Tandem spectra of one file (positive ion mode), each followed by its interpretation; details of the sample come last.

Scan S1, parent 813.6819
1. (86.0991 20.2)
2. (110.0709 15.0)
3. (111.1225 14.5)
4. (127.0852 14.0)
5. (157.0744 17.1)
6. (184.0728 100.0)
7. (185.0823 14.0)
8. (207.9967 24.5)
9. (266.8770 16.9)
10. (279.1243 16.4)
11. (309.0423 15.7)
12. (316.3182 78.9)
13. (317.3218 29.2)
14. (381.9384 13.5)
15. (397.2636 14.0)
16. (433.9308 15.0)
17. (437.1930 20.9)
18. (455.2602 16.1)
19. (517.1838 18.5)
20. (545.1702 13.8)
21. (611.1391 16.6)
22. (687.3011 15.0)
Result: SM 42:2;O2, C47H93N2O6P, [M+H]+; sphingomyelin by its class-specific fragments. RT 6.3 min.
Fragment ions: 157.0744 = C3H14N2O3P+

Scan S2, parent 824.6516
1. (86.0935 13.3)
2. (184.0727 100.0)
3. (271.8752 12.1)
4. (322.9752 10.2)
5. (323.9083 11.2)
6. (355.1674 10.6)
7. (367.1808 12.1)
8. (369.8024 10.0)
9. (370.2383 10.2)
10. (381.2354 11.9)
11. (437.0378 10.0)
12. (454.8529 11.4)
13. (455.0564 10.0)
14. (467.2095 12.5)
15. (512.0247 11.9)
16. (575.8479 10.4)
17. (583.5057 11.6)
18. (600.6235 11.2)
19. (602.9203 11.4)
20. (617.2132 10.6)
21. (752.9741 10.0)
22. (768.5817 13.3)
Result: Lipid: PC O-40:4 (C48H90NO7P, [M+H]+). RT 7.2 min.
Fragment ions: 370.2383 = C23H32NO3+; 583.5057 = C39H67O3+

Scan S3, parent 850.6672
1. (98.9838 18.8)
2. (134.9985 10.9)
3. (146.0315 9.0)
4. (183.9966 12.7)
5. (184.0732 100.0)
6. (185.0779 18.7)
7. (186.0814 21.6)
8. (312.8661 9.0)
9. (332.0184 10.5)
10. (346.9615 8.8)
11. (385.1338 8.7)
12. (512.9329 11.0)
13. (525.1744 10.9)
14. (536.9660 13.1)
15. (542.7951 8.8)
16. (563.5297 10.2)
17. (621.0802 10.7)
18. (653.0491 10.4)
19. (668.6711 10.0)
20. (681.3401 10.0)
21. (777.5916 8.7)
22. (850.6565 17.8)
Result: Lipid: PC O-42:5 (C50H92NO7P, [M+H]+). RT 7.5 min.
Fragment ions: 98.9838 = H4O4P+; 668.6711 = C46H86NO+

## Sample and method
Source: Homo sapiens
Acquired on: maXis
This injection: material: mouth rinse; method: C18 reversed-phase, positive ESI, maXis qTOF
Data set: Cross Sectional CF Sputum Samples
